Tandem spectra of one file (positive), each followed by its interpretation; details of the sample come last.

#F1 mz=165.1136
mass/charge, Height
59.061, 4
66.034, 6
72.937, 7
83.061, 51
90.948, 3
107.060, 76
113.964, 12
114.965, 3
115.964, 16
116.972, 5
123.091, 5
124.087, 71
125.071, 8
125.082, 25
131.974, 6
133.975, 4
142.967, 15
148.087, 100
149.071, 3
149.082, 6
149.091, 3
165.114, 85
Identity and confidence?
Composition C8H13N4+; not identified further. Elutes at 11.8 min.
Peaks:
  165.114: C8H13N4+ precursor
  149.082: C7H9N4+ (loss of CH4)
  148.087: C8H10N3+ (loss of NH3)
  125.082: C5H9N4+ (loss of C3H4)
  124.087: C6H10N3+ (loss of C2H3N)
  123.091: C7H11N2+ (loss of CH2N2)
  107.060: C6H7N2+ (loss of C2H6N2)
  83.061: C4H7N2+ (loss of C4H6N2)
  66.034: C4H4N+ (loss of C4H9N3)

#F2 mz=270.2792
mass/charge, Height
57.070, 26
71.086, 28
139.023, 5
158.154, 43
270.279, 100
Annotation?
C17H36NO+; most likely C17H35NO as [M+H]+. No structure assigned. Elutes at 7.6 min.
Peaks:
  270.279: C17H36NO+ precursor
  158.154: C9H20NO+
  71.086: C5H11+
  57.070: C4H9+
Structure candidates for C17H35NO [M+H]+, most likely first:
  N,N-bis(2-ethylhexyl)formamide, CCCCC(CC)CN(C=O)CC(CC)CCCC 28%
  N,N-dioctylformamide, CCCCCCCCN(C=O)CCCCCCCC 6%
  N-octylnonanamide, CCCCCCCCNC(=O)CCCCCCCC 4%
  none of these 62%

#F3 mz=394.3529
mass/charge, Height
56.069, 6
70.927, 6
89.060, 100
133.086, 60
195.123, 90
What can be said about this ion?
C21H48NO5+; most likely C21H44O5 as [M+NH4]+. No structure assigned. Likely class: Organooxygen compounds. Elutes at 7.2 min.
Peaks:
  195.123: C8H19O5+
Structure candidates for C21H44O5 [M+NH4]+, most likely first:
  2-[2-[2-(2-tridecoxyethoxy)ethoxy]ethoxy]ethanol, CCCCCCCCCCCCCOCCOCCOCCOCCO 13%
  2-[2-[2-(2-tridecan-7-yloxyethoxy)ethoxy]ethoxy]ethanol, CCCCCCC(CCCCCC)OCCOCCOCCOCCO 6%
  CCCCCCCCCCCC(C)OCCOCCOCCOCCO (in silico) 4%
  none of these 77%

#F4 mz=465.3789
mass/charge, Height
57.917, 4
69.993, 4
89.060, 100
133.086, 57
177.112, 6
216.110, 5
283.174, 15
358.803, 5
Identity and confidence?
C25H53O7+; most likely C25H52O7 as [M+H]+. No structure assigned. Likely class: Organooxygen compounds. Elutes at 7.2 min.
Structure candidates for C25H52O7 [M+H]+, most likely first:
  CCCCCCCCCCCCCOCCOCCOCCOCCOCCOCCO 18%
  CCCCCCCCCCCC(C)OCCOCCOCCOCCOCCOCCO (in silico) 9%
  none of these 73%

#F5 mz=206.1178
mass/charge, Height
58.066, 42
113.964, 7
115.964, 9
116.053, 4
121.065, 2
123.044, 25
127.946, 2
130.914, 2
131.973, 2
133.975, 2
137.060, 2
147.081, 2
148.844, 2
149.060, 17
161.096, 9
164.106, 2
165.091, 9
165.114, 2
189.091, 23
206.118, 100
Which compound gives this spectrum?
Composition C12H16NO2+; not identified further. Elutes at 11.7 min.
Peaks:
  206.118: C12H16NO2+ precursor
  189.091: C12H13O2+ (loss of NH3)
  165.091: C10H13O2+ (loss of C2H3N)
  164.106: C10H14NO+ (loss of C2H2O)
  161.096: C11H13O+ (loss of CH3NO)
  149.060: C9H9O2+ (loss of C3H7N)
  147.081: C10H11O+ (loss of C2H5NO)
  137.060: C8H9O2+ (loss of C4H7N)
  123.044: C7H7O2+ (loss of C5H9N)
  121.065: C8H9O+ (loss of C4H7NO)
  58.066: C3H8N+

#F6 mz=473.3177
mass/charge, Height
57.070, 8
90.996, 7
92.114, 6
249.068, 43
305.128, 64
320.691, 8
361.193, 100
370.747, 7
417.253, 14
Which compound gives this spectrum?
C29H46O3P+; most likely C29H45O3P as [M+H]+. No structure assigned. Likely class: Benzene and substituted derivatives. Elutes at 8.8 min.
Peaks:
  361.193: C21H30O3P+
  249.068: C13H14O3P+
  57.070: C4H9+
Structure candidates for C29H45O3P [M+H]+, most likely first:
  CC(C)(C)c1ccc(OP(C)(=O)Oc2ccc(C(C)(C)C)cc2C(C)(C)C)c(C(C)(C)C)c1 25%
  bis(2,4-ditert-butylphenyl) methyl phosphite, COP(Oc1ccc(C(C)(C)C)cc1C(C)(C)C)Oc1ccc(C(C)(C)C)cc1C(C)(C)C 14%
  Cc1cc(C(C)(C)C)c(OP(O)Oc2ccc(C(C)(C)C)cc2C(C)(C)C)c(C(C)(C)C)c1 11%
  none of these 50%

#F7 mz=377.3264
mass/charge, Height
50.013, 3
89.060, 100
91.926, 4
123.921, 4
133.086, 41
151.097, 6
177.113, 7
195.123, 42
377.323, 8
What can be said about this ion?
C21H45O5+; most likely C21H44O5 as [M+H]+. No structure assigned. Likely class: Organooxygen compounds. Elutes at 7.2 min.
Peaks:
  377.323: C21H45O5+ precursor
  195.123: C8H19O5+
  151.097: C6H15O4+
Structure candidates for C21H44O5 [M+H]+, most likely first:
  2-[2-[2-(2-tridecoxyethoxy)ethoxy]ethoxy]ethanol, CCCCCCCCCCCCCOCCOCCOCCOCCO 46%
  2-[2-[2-[2-(11-methyldodecoxy)ethoxy]ethoxy]ethoxy]ethanol, CC(C)CCCCCCCCCCOCCOCCOCCOCCO 3%
  none of these 51%

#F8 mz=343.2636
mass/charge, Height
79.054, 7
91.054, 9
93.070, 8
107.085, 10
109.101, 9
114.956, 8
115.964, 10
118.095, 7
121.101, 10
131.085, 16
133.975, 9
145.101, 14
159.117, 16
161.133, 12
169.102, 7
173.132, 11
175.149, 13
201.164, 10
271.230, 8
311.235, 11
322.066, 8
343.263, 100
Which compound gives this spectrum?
Composition C23H35O2+; not identified further. Elutes at 8.4 min.
Peaks:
  343.263: C23H35O2+ precursor
  201.164: C15H21+
  175.149: C13H19+
  173.132: C13H17+
  161.133: C12H17+
  159.117: C12H15+
  145.101: C11H13+
  131.085: C10H11+
  121.101: C9H13+
  109.101: C8H13+
  107.085: C8H11+
  93.070: C7H9+
  91.054: C7H7+
  79.054: C6H7+
Structure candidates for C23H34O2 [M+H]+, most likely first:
  14-hydroxytricosa-5,8,11,15,17,20-hexaen-2-one, CCC=CCC=CC=CC(O)CC=CCC=CCC=CCCC(C)=O 13%
  none of these 87%

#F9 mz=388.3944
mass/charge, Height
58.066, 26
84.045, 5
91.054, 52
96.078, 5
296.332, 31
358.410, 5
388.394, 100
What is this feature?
N-Benzyldimethylstearyl ammonium, CCCCCCCCCCCCCCCCCC[N+](C)(C)Cc1ccccc1 or a close isomer (C27H50N, [M]+). Elutes at 7.6 min.
Peaks:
  388.394: C27H50N+ precursor
  296.332: C20H42N+ (loss of C7H8)
  91.054: C7H7+
  58.066: C3H8N+
Structure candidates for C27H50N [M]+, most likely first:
  N-Benzyldimethylstearyl ammonium, CCCCCCCCCCCCCCCCCC[N+](C)(C)Cc1ccccc1 96%
  none of these 4%

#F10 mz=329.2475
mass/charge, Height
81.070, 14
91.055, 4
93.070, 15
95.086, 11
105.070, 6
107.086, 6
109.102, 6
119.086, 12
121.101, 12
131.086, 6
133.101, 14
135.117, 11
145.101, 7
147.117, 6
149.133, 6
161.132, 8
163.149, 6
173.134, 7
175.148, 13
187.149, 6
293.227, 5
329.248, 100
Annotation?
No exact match. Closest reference: FA 20:4;O ([M+H-H2O]+ 303.2319), shifted by +26.0157 (+C2H2). Ion formula C22H33O2+. Likely change: C2H2 more (two carbons and a double bond). The scaffold is a hypothesis. Elutes at 7.6 min.
Peaks:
  329.248: C22H33O2+ precursor
  293.227: C22H29+ (loss of 2 H2O)
  187.149: C14H19+
  175.148: C13H19+
  163.149: C12H19+
  161.132: C12H17+
  149.133: C11H17+
  147.117: C11H15+
  145.101: C11H13+
  135.117: C10H15+
  133.101: C10H13+
  131.086: C10H11+
  121.101: C9H13+
  119.086: C9H11+
  109.102: C8H13+
  107.086: C8H11+
  105.070: C8H9+
  95.086: C7H11+
  93.070: C7H9+
  91.055: C7H7+
  81.070: C6H9+

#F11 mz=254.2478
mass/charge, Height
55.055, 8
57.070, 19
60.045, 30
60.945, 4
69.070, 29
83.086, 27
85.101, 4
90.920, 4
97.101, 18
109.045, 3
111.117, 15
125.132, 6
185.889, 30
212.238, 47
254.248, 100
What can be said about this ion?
Composition C16H32NO+; not identified further. Elutes at 11.8 min.
Peaks:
  254.248: C16H32NO+ precursor
  212.238: C14H30N+ (loss of C2H2O)
  125.132: C9H17+
  111.117: C8H15+
  97.101: C7H13+
  85.101: C6H13+
  83.086: C6H11+
  69.070: C5H9+
  60.045: C2H6NO+
  57.070: C4H9+
  55.055: C4H7+
Structure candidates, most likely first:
  N-[(Z)-tetradec-9-enyl]acetamide, CCCCC=CCCCCCCCCNC(C)=O as [M+H]+ 18%
  N-(3-hydroxytetradecan-2-yl)acetamide, CCCCCCCCCCCC(O)C(C)NC(C)=O as [M+H-H2O]+ 11%
  none of these 71%

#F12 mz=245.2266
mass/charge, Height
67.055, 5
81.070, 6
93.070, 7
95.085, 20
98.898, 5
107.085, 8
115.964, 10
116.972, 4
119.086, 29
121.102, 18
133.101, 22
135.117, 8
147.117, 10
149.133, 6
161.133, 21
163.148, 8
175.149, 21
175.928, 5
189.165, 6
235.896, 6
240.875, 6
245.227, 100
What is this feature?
Composition C18H29+; not identified further. Elutes at 7.7 min.
Peaks:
  245.227: C18H29+ precursor
  175.149: C13H19+ (loss of C5H10)
  163.148: C12H19+ (loss of C6H10)
  161.133: C12H17+ (loss of C6H12)
  149.133: C11H17+ (loss of C7H12)
  147.117: C11H15+ (loss of C7H14)
  135.117: C10H15+
  133.101: C10H13+
  121.102: C9H13+
  119.086: C9H11+
  107.085: C8H11+
  95.085: C7H11+
  93.070: C7H9+
  81.070: C6H9+
  67.055: C5H7+
Structure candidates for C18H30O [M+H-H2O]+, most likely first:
  octadeca-7,9,12,15-tetraen-6-ol, CCC=CCC=CCC=CC=CC(O)CCCCC 44%
  octadeca-3,6,10,12-tetraen-9-ol, CCC=CCC=CCC(O)C=CC=CCCCCC 6%
  octadeca-4,6,9,12-tetraen-3-ol, CCCCCC=CCC=CCC=CC=CC(O)CC 4%
  none of these 46%

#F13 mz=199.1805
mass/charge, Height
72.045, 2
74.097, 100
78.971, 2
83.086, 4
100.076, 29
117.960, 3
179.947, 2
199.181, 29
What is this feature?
C11H23N2O+; most likely C11H22N2O as [M+H]+. No structure assigned. Likely class: Organic carbonic acids and derivatives. Elutes at 8.7 min.
Peaks:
  199.181: C11H23N2O+ precursor
  100.076: C5H10NO+ (loss of C6H13N)
  74.097: C4H12N+
Structure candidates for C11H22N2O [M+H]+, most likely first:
  3-cyclohexyl-1,1-diethylurea, CCN(CC)C(=O)NC1CCCCC1 20%
  none of these 80%

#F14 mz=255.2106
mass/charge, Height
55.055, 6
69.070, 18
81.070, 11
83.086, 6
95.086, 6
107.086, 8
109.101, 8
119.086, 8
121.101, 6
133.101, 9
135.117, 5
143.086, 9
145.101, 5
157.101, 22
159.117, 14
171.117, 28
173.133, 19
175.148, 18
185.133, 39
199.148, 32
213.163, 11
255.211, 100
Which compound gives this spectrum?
Composition C19H27+; not identified further. Elutes at 7.6 min.
Peaks:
  255.211: C19H27+ precursor
  213.163: C16H21+ (loss of C3H6)
  199.148: C15H19+ (loss of C4H8)
  185.133: C14H17+ (loss of C5H10)
  175.148: C13H19+ (loss of C6H8)
  173.133: C13H17+ (loss of C6H10)
  171.117: C13H15+ (loss of C6H12)
  159.117: C12H15+ (loss of C7H12)
  157.101: C12H13+ (loss of C7H14)
  145.101: C11H13+
  143.086: C11H11+
  135.117: C10H15+
  133.101: C10H13+
  121.101: C9H13+
  119.086: C9H11+
  109.101: C8H13+
  107.086: C8H11+
  95.086: C7H11+
  83.086: C6H11+
  81.070: C6H9+
  69.070: C5H9+
  55.055: C4H7+

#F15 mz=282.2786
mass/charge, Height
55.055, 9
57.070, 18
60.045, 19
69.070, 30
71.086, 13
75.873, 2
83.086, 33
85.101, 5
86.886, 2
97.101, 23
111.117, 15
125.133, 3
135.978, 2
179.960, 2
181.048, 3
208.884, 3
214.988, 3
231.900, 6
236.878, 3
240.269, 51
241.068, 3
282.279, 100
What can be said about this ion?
Composition C18H36NO+; not identified further. Elutes at 11.8 min.
Peaks:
  282.279: C18H36NO+ precursor
  240.269: C16H34N+ (loss of C2H2O)
  125.133: C9H17+
  111.117: C8H15+
  97.101: C7H13+
  85.101: C6H13+
  83.086: C6H11+
  71.086: C5H11+
  69.070: C5H9+
  60.045: C2H6NO+
  57.070: C4H9+
  55.055: C4H7+
Structure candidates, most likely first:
  N-[(E)-hexadec-2-enyl]acetamide, CCCCCCCCCCCCCC=CCNC(C)=O as [M+H]+ 44%
  N-[(2S,3R)-3-hydroxyhexadecan-2-yl]acetamide, CCCCCCCCCCCCCC(O)C(C)NC(C)=O as [M+H-H2O]+ 8%
  none of these 48%

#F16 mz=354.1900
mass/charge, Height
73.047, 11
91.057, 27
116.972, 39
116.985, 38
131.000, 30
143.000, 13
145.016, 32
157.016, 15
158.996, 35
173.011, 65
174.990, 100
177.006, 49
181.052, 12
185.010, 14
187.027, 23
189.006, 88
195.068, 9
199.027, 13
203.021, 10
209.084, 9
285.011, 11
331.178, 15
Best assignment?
Not annotated. Elutes at 8.0 min.

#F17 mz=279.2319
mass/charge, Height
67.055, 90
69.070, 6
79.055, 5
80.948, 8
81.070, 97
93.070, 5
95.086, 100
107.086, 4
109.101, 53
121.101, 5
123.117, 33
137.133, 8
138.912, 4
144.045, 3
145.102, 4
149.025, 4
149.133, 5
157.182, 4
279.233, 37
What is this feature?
Composition C18H31O2+; not identified further. Likely class: Fatty Acyls. Elutes at 7.3 min.
Peaks:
  279.233: C18H31O2+ precursor
  149.133: C11H17+
  137.133: C10H17+
  123.117: C9H15+
  121.101: C9H13+
  109.101: C8H13+
  107.086: C8H11+
  95.086: C7H11+
  93.070: C7H9+
  81.070: C6H9+
  79.055: C6H7+
  69.070: C5H9+
  67.055: C5H7+

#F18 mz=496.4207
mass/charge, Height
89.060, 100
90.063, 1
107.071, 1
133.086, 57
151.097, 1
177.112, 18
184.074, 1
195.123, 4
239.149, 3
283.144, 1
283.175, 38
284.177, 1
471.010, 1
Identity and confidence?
C26H58NO7+; most likely C26H54O7 as [M+NH4]+. No structure assigned. Likely class: Organooxygen compounds. Elutes at 7.5 min.
Peaks:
  283.175: C12H27O7+
Structure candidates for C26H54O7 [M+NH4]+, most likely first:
  3,6,9,12,15,18-Hexaoxadotriacontan-1-ol, CCCCCCCCCCCCCCOCCOCCOCCOCCOCCOCCO 30%
  CCCCCCCCCCCCC(C)OCCOCCOCCOCCOCCOCCO (in silico) 7%
  none of these 63%

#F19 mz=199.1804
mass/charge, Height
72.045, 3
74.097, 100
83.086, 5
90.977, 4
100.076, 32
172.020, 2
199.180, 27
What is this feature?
C11H23N2O+; most likely C11H22N2O as [M+H]+. No structure assigned. Elutes at 9.2 min.
Peaks:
  199.180: C11H23N2O+ precursor
  100.076: C5H10NO+ (loss of C6H13N)
  83.086: C6H11+
  74.097: C4H12N+
Structure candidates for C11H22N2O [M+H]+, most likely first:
  3-cyclohexyl-1,1-diethylurea, CCN(CC)C(=O)NC1CCCCC1 20%
  none of these 80%

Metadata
Source: Mus musculus
Instrument: Q Exactive
Preparation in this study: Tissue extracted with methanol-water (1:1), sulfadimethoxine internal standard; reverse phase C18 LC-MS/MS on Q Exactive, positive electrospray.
Material: liver
Method: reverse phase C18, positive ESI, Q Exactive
Extract: methanol-water (1:1)
Dataset: ABX 3D Mouse Plates 1-16
Keywords: 3DMouse
